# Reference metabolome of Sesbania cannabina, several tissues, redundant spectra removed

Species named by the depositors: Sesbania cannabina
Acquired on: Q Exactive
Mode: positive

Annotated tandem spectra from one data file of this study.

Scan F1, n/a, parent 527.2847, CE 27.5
{"data": {"67.0550": [893, "C5H7+"], "79.0549": [839, "C6H7+"], "81.0705": [644, "C6H9+"], "83.0498": [769, "C5H7O+"], "93.0704": [928, "C7H9+"], "111.0443": [999, "C6H7O2+"], "145.1011": [621, "C11H13+"], "163.1117": [933, "C11H15O+"], "181.1221": [749, "C11H17O2+"], "227.1276": [649, "C12H19O4+"]}}
ID: Composition C27H43O10+; not identified further.

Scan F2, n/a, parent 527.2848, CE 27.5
{"data": {"67.0550": [418, "C5H7+"], "79.0549": [420, "C6H7+"], "81.0705": [486, "C6H9+"], "91.0548": [653, "C7H7+"], "105.0702": [543, "C8H9+"], "131.0856": [650, "C10H11+"], "143.0855": [760, "C11H11+"], "145.1011": [645, "C11H13+"], "273.1846": [639, "C18H25O2+"], "347.2215": [999, "C21H31O4+"]}}
ID: Composition C27H43O10+; not identified further.

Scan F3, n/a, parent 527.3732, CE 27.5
{"data": {"67.0550": [362, "C5H7+"], "79.0549": [262, "C6H7+"], "81.0705": [284, "C6H9+"], "91.0548": [226, "C7H7+"], "93.0704": [217, "C7H9+"], "95.0860": [224, "C7H11+"], "105.0703": [222, "C8H9+"], "131.0857": [220, "C10H11+"], "435.3263": [222, "C30H43O2+ (loss of C3H8O3)"], "527.3731": [999, "C33H51O5+ (precursor)"]}}
ID: Composition C33H51O5+; not identified further.

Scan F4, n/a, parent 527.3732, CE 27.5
{"data": {"67.0551": [256, "C5H7+"], "79.0549": [187, "C6H7+"], "81.0705": [248, "C6H9+"], "93.0704": [199, "C7H9+"], "105.0703": [208, "C8H9+"], "131.0857": [212, "C10H11+"], "143.0855": [188, "C11H11+"], "157.1012": [177, "C12H13+"], "435.3256": [219, "C30H43O2+ (loss of C3H8O3)"], "527.3729": [999, "C33H51O5+ (precursor)"]}}
ID: Composition C33H51O5+; not identified further.

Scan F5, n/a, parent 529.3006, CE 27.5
{"data": {"61.0292": [478, "C2H5O2+"], "67.0550": [523, "C5H7+"], "79.0549": [436, "C6H7+"], "81.0706": [999, "C6H9+"], "85.0290": [430, "C4H5O2+"], "91.0548": [397, "C7H7+"], "97.0289": [402, "C5H5O2+"], "105.0703": [483, "C8H9+"], "275.2005": [794, "C18H27O2+"], "367.2476": [438, "C21H35O5+"]}}
ID: Composition C27H45O10+; not identified further.
Possible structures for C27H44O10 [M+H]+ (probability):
  CCC=CCC1C(=O)C=CC1CCCCCCCC(=O)OCC(O)COC1OC(CO)C(O)C(O)C1O 0.11
  not listed 0.89

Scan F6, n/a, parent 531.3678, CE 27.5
{"data": {"67.0551": [807, "C5H7+"], "79.0549": [700, "C6H7+"], "81.0705": [740, "C6H9+"], "91.0548": [571, "C7H7+"], "93.0704": [713, "C7H9+"], "105.0703": [622, "C8H9+"], "119.0857": [541, "C9H11+"], "145.1012": [479, "C11H13+"], "513.3577": [999, "C32H49O5+ (loss of H2O)"], "531.3684": [561, "C32H51O6+ (precursor)"]}}
ID: Composition C32H51O6+; not identified further.

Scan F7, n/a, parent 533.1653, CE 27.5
{"data": {"69.0343": [145, "C4H5O+"], "81.0342": [156, "C5H5O+"], "85.0290": [278, "C4H5O2+"], "87.0083": [107, "C3H3O3+"], "97.0289": [114, "C5H5O2+"], "109.0289": [119, "C6H5O2+"], "127.0391": [191, "C6H7O3+"], "137.0598": [999, "C8H9O2+"], "161.0599": [248, "C10H9O2+"], "285.1115": [103, "C17H17O4+"]}}
ID: Likely formula C26H28O12 ([M+H]+, ion C26H29O12+).

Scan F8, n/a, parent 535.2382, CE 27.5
{"data": {"67.0550": [376, "C5H7+"], "81.0706": [895, "C6H9+"], "85.0290": [445, "C4H5O2+"], "91.0548": [374, "C7H7+"], "105.0703": [497, "C8H9+"], "147.1168": [999, "C11H15+"], "165.1273": [563, "C11H17O+"], "267.1591": [831, "C15H23O4+"], "285.1696": [596, "C15H25O5+"], "287.0547": [639, "C15H11O6+"]}}
ID: Composition C24H39O13+; not identified further.

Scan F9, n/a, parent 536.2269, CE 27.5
{"data": {"76.0223": [999, "C2H6NS+"], "81.0341": [282, "C5H5O+"], "84.0450": [239, "C4H6NO+"], "116.0167": [228, "C4H6NOS+"], "147.0440": [298, "C9H7O2+"], "162.0221": [489, "C5H8NO3S+"], "179.0485": 941, "211.1329": [360, "C12H19O3+"], "233.0589": 249, "308.0909": [819, "C10H18N3O6S+"]}}
ID: Likely formula C22H37N3O10S ([M+H]+, ion C22H38N3O10S+). Likely class: Carboxylic acids and derivatives.

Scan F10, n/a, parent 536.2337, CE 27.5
{"data": {"83.0498": [760, "C5H7O+"], "97.0653": [665, "C6H9O+"], "125.0600": [999, "C7H9O2+"], "145.1012": [820, "C11H13+"], "173.0961": [833, "C12H13O+"], "187.1117": [755, "C13H15O+"], "205.1219": [619, "C13H17O2+"], "215.1067": [725, "C14H15O2+"], "233.1171": [821, "C14H17O3+"], "288.0583": 771}}
ID: Likely formula C23H34O13 ([M+NH4]+, ion C23H38NO13+).

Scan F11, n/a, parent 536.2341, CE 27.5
{"data": {"105.0703": [553, "C8H9+"], "125.0599": [643, "C7H9O2+"], "143.0703": [542, "C7H11O3+"], "145.1012": [999, "C11H13+"], "173.0962": [563, "C12H13O+"], "187.1120": [763, "C13H15O+"], "205.1225": [570, "C13H17O2+"], "215.1068": [758, "C14H15O2+"], "233.1173": [638, "C14H17O3+"], "251.1279": [592, "C14H19O4+"]}}
ID: Likely formula C23H34O13 ([M+NH4]+, ion C23H38NO13+).

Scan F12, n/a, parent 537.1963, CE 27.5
{"data": {"137.0598": [722, "C8H9O2+"], "151.0390": [999, "C8H7O3+"], "157.0652": [120, "C11H9O+"], "189.0912": [129, "C12H13O2+"], "203.0703": [464, "C12H11O3+"], "233.0805": [135, "C13H13O4+"], "327.1225": [114, "C19H19O5+"], "339.1221": [120, "C20H19O5+"], "357.1333": [340, "C20H21O6+"], "375.1442": [139, "C20H23O7+"]}}
ID: Composition C26H33O12+; not identified further.

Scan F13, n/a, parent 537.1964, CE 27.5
{"data": {"85.0290": [116, "C4H5O2+"], "129.0699": [123, "C10H9+"], "137.0597": [762, "C8H9O2+"], "151.0390": [999, "C8H7O3+"], "157.0649": [131, "C11H9O+"], "189.0908": [176, "C12H13O2+"], "203.0702": [379, "C12H11O3+"], "233.0807": [120, "C13H13O4+"], "339.1230": [139, "C20H19O5+"], "357.1335": [273, "C20H21O6+"]}}
ID: Likely formula C26H32O12 ([M+H]+, ion C26H33O12+).
Possible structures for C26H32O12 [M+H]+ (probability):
  1-Hydroxypinoresinol 1-O-glucoside, COc1cc(C2OCC3(OC4OC(CO)C(O)C(O)C4O)C(c4ccc(O)c(OC)c4)OCC23)ccc1O 0.22
  COc1cc(C2OCC(C(=O)c3ccc(OC4OC(CO)C(O)C(O)C4O)c(OC)c3)C2CO)ccc1O 0.07
  not listed 0.71

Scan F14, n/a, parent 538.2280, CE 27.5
{"data": {"70.0659": 83, "120.0812": 71, "137.0597": [999, "C8H9O2+"], "161.0598": [159, "C10H9O2+"], "175.0753": [258, "C11H11O2+"], "187.0755": [65, "C12H11O2+"], "251.1070": [78, "C17H15O2+"], "279.1015": [86, "C18H15O3+"], "311.1280": [239, "C19H19O4+"], "323.1277": 70}}
ID: Composition C26H36NO11+; not identified further.

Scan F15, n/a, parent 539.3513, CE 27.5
{"data": {"67.0551": [415, "C5H7+"], "72.0451": [469, "C3H6NO+"], "78.0379": [383, "C2H8NS+"], "81.0707": [396, "C6H9+"], "95.0859": [351, "C7H11+"], "102.0378": [567, "C4H8NS+"], "132.0479": [367, "C5H10NOS+"], "149.0745": [987, "C5H13N2OS+"], "409.2885": [999, "C23H41N2O2S+"], "521.3419": [730, "C29H49N2O4S+ (loss of H2O)"]}}
ID: Likely formula C29H50N2O5S ([M+H]+, ion C29H51N2O5S+). Likely class: Fatty Acyls.

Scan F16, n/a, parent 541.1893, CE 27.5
{"data": {"85.0289": [15, "C4H5O2+"], "105.0700": [26, "C8H9+"], "267.1070": [25, "C10H19O8+"], "291.0689": [14, "C9H16NaO9+"], "303.1566": [13, "C16H24NaO4+"], "365.1571": [108, "C17H26NaO7+"], "407.1659": 13, "479.1865": 33, "481.1613": 16, "541.1888": [999, "C23H34NaO13+ (precursor)"]}}
ID: Likely formula C23H34O13 ([M+Na]+, ion C23H34NaO13+).

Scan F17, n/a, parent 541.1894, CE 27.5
{"data": {"85.0288": [17, "C4H5O2+"], "105.0700": [19, "C8H9+"], "223.1184": [13, "C9H19O6+"], "267.1068": [26, "C10H19O8+"], "365.1568": [107, "C17H26NaO7+"], "375.1280": [17, "C16H23O10+"], "407.1674": [16, "C19H28NaO8+"], "479.1881": [37, "C22H32NaO10+ (loss of CH2O3)"], "481.1608": 24, "541.1887": [999, "C23H34NaO13+ (precursor)"]}}
ID: Likely formula C23H34O13 ([M+Na]+, ion C23H34NaO13+).

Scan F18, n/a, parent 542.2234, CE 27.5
{"data": {"103.0546": [72, "C8H7+"], "120.0810": [999, "C8H10N+"], "166.0864": [448, "C9H12NO2+"]}}
ID: Tentative composition C25H36NO12+.

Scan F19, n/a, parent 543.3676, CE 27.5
{"data": {"67.0550": [584, "C5H7+"], "79.0549": [673, "C6H7+"], "81.0705": [585, "C6H9+"], "93.0704": [807, "C7H9+"], "95.0860": [589, "C7H11+"], "107.0859": [507, "C8H11+"], "135.1168": [543, "C10H15+"], "163.1117": [581, "C11H15O+"], "227.1277": [999, "C12H19O4+"], "543.3678": [571, "C33H51O6+ (precursor)"]}}
ID: Composition C33H51O6+; not identified further.

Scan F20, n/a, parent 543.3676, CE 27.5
{"data": {"67.0550": [472, "C5H7+"], "79.0549": [508, "C6H7+"], "81.0705": [452, "C6H9+"], "93.0704": [622, "C7H9+"], "95.0860": [515, "C7H11+"], "107.0859": [423, "C8H11+"], "135.1168": [501, "C10H15+"], "163.1117": [601, "C11H15O+"], "227.1277": [999, "C12H19O4+"], "543.3673": [587, "C33H51O6+ (precursor)"]}}
ID: Composition C33H51O6+; not identified further.

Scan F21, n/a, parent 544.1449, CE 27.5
{"data": {"81.0340": [41, "C5H5O+"], "89.0391": [54, "C7H5+"], "117.0336": [175, "C8H5O+"], "132.0443": [68, "C8H6NO+"], "145.0284": [444, "C9H5O2+"], "149.0595": [56, "C9H9O2+"], "177.0546": [999, "C10H9O3+"], "178.0497": [571, "C9H8NO3+"], "206.0447": [870, "C10H8NO4+"], "321.0963": [68, "C16H17O7+"]}}
ID: Likely formula C26H25NO12 ([M+H]+, ion C26H26NO12+).

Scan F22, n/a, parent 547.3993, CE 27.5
{"data": {"67.0551": [781, "C5H7+"], "79.0549": [332, "C6H7+"], "81.0706": [999, "C6H9+"], "91.0548": [340, "C7H7+"], "93.0704": [458, "C7H9+"], "95.0861": [562, "C7H11+"], "105.0702": [290, "C8H9+"], "119.0859": [295, "C9H11+"], "147.1169": [317, "C11H15+"], "547.3940": [360, "C33H55O6+ (precursor)"]}}
ID: Composition C33H55O6+; not identified further.

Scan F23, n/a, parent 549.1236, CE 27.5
{"data": {"69.0343": 39, "81.0341": 31, "85.0290": [56, "C4H5O2+"], "127.0390": [40, "C6H7O3+"], "167.0339": [90, "C8H7O4+"], "203.0702": [45, "C12H11O3+"], "231.0653": [149, "C13H11O4+"], "245.0806": 35, "301.0704": [999, "C16H13O6+"]}}
ID: Likely formula C25H24O14 ([M+H]+, ion C25H25O14+).
Possible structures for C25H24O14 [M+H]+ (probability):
  COc1cc(O)c2c(=O)c(OC3OC(COC(=O)CC(=O)O)C(O)C(O)C3O)c(-c3ccc(O)cc3)oc2c1 (in silico) 0.12
  not listed 0.88

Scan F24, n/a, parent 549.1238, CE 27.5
{"data": {"137.0233": [86, "C7H5O3+"], "197.0597": [42, "C13H9O2+"], "213.0545": [152, "C13H9O3+"], "241.0495": [142, "C14H9O4+"], "269.0444": [145, "C15H9O5+"], "286.0469": 34, "301.0705": [999, "C16H13O6+"]}}
ID: Likely formula C25H24O14 ([M+H]+, ion C25H25O14+).

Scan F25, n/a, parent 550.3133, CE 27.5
{"data": {"60.0816": [78, "C3H10N+"], "71.0737": 37, "86.0970": [336, "C5H12N+"], "98.9847": 31, "104.1074": [80, "C5H14NO+"], "125.0000": [226, "C2H6O4P+"], "184.0733": [999, "C5H15NO4P+"]}}
ID: Composition C26H49NO9P+; not identified further. Likely class: Glycerophospholipids.

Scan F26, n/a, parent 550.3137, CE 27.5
{"data": {"60.0816": [71, "C3H10N+"], "71.0737": 35, "86.0970": [328, "C5H12N+"], "104.1074": [80, "C5H14NO+"], "124.9999": [212, "C2H6O4P+"], "184.0733": [999, "C5H15NO4P+"], "550.3143": [49, "C26H49NO9P+ (precursor)"]}}
ID: Composition C26H49NO9P+; not identified further.

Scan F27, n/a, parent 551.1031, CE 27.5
{"data": {"69.0343": [58, "C4H5O+"], "81.0342": [62, "C5H5O+"], "85.0291": [85, "C4H5O2+"], "87.0082": [46, "C3H3O3+"], "109.0287": [41, "C6H5O2+"], "127.0391": [67, "C6H7O3+"], "153.0182": [45, "C7H5O4+"], "159.0288": [46, "C6H7O5+"], "229.0495": [47, "C13H9O4+"], "303.0497": [999, "C15H11O7+"]}}
ID: [M+H]+, C24H22O15, Oc1cc(-c2oc3cc(O)cc(O)c3c(=O)c2OC2OC(COC(=O)CC(=O)O)C(O)C(O)C2O)ccc1O, Quercetin 3-O-malonylglucoside [level 2] Isomers are not excluded.

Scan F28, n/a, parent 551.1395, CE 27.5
{"data": {"67.0186": [67, "C4H3O+"], "85.0291": [58, "C4H5O2+"], "117.0337": [58, "C8H5O+"], "137.0598": [63, "C8H9O2+"], "145.0284": [164, "C9H5O2+"], "153.0182": [999, "C7H5O4+"], "171.0288": [556, "C7H7O5+"], "177.0547": [224, "C10H9O3+"], "179.0339": [91, "C9H7O4+"], "303.0861": [966, "C16H15O6+"]}}
ID: Likely formula C25H26O14 ([M+H]+, ion C25H27O14+).
Possible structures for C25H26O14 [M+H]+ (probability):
  COc1ccc(C2CC(=O)c3c(O)cc(OC4OC(COC(=O)CC(=O)O)C(O)C(O)C4O)cc3O2)cc1O (in silico) 0.19
  not listed 0.81

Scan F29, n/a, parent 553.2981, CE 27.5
{"data": {"83.0110": [10, "C2H4NaO2+"], "185.0420": [11, "C6H10NaO5+"], "201.0374": [14, "C6H10NaO6+"], "203.0527": [22, "C6H12NaO6+"], "259.0784": [18, "C9H16NaO7+"], "317.1968": [12, "C16H29O6+"], "331.0997": [23, "C12H20NaO9+"], "335.2075": [18, "C16H31O7+"], "483.2216": [17, "C22H36NaO10+ (loss of C5H10)"], "553.2980": [999, "C27H46NaO10+ (precursor)"]}}
ID: Likely formula C27H46O10 ([M+Na]+, ion C27H46NaO10+).

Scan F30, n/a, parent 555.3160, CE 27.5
{"data": {"69.0343": [619, "C4H5O+"], "69.0707": [599, "C5H9+"], "81.0342": [503, "C5H5O+"], "81.0706": [717, "C6H9+"], "85.0291": [999, "C4H5O2+"], "93.0704": [342, "C7H9+"], "95.0861": [546, "C7H11+"], "107.0859": [330, "C8H11+"], "109.1016": [351, "C8H13+"], "127.0391": [516, "C6H7O3+"]}}
ID: Composition C29H47O10+; not identified further.

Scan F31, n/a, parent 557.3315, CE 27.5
{"data": {"55.0551": [303, "C4H7+"], "69.0707": [301, "C5H9+"], "81.0706": [277, "C6H9+"], "83.0498": [428, "C5H7O+"], "83.0862": [161, "C6H11+"], "95.0860": [279, "C7H11+"], "107.0859": [125, "C8H11+"], "109.1015": [162, "C8H13+"], "111.0809": [162, "C7H11O+"], "291.2682": [999, "C20H35O+"]}}
ID: Composition C29H49O10+; not identified further.

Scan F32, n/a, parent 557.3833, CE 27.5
{"data": {"67.0550": [764, "C5H7+"], "79.0549": [657, "C6H7+"], "81.0706": [917, "C6H9+"], "91.0548": [499, "C7H7+"], "93.0704": [780, "C7H9+"], "95.0861": [644, "C7H11+"], "105.0702": [390, "C8H9+"], "107.0859": [379, "C8H11+"], "279.1589": [999, "C16H23O4+"], "557.3829": [479, "C34H53O6+ (precursor)"]}}
ID: Composition C34H53O6+; not identified further.

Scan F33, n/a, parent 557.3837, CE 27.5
{"data": {"67.0550": [648, "C5H7+"], "79.0550": [460, "C6H7+"], "81.0706": [653, "C6H9+"], "91.0548": [352, "C7H7+"], "93.0704": [499, "C7H9+"], "95.0861": [390, "C7H11+"], "107.0860": [295, "C8H11+"], "135.1170": [264, "C10H15+"], "279.1591": [999, "C16H23O4+"], "557.3842": [331, "C34H53O6+ (precursor)"]}}
ID: Composition C34H53O6+; not identified further.

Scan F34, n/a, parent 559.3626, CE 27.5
{"data": {"55.0551": [654, "C4H7+"], "67.0550": [919, "C5H7+"], "79.0549": [751, "C6H7+"], "81.0705": [867, "C6H9+"], "91.0548": [707, "C7H7+"], "93.0704": [819, "C7H9+"], "105.0703": [540, "C8H9+"], "133.1013": [559, "C10H13+"], "541.3525": [555, "C33H49O6+ (loss of H2O)"], "559.3621": [999, "C33H51O7+ (precursor)"]}}
ID: Composition C33H51O7+; not identified further.

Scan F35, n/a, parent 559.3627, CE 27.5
{"data": {"79.0549": [557, "C6H7+"], "81.0705": [499, "C6H9+"], "93.0704": [679, "C7H9+"], "95.0860": [522, "C7H11+"], "107.0859": [452, "C8H11+"], "135.1169": [533, "C10H15+"], "163.1117": [556, "C11H15O+"], "227.1277": [999, "C12H19O4+"], "259.2056": [590, "C18H27O+"], "333.2421": [480, "C21H33O3+"]}}
ID: Composition C33H51O7+; not identified further.

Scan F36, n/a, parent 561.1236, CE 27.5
{"data": {"240.0414": 60, "255.0650": [78, "C15H11O4+"], "268.0365": 55, "283.0598": [85, "C16H11O5+"], "298.0469": 59, "313.0703": [999, "C17H13O6+"]}}
ID: Likely formula C26H24O14 ([M+H]+, ion C26H25O14+).
Possible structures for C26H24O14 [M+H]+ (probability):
  COc1cc2c(=O)c(-c3ccc4c(c3)OCO4)coc2cc1OC1OC(COC(=O)CC(=O)O)C(O)C(O)C1O (in silico) 0.17
  not listed 0.83

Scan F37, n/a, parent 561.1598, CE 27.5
{"data": {"107.0495": [409, "C7H7O+"], "195.0289": [430, "C9H7O5+"], "231.0287": [612, "C12H7O5+"], "243.0289": [539, "C13H7O5+"], "273.0391": [370, "C14H9O6+"], "285.0394": [999, "C15H9O6+"], "327.0499": [755, "C17H11O7+"], "363.0706": [791, "C17H15O9+"], "405.0833": 539, "429.1190": [485, "C22H21O9+"]}}
ID: Composition C27H29O13+; not identified further.

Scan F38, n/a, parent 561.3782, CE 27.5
{"data": {"67.0550": [590, "C5H7+"], "79.0549": [450, "C6H7+"], "81.0705": [999, "C6H9+"], "91.0547": [462, "C7H7+"], "93.0703": [467, "C7H9+"], "95.0860": [414, "C7H11+"], "105.0703": [639, "C8H9+"], "119.0858": [448, "C9H11+"], "147.1168": [698, "C11H15+"], "259.2057": [353, "C18H27O+"]}}
ID: Composition C33H53O7+; not identified further.
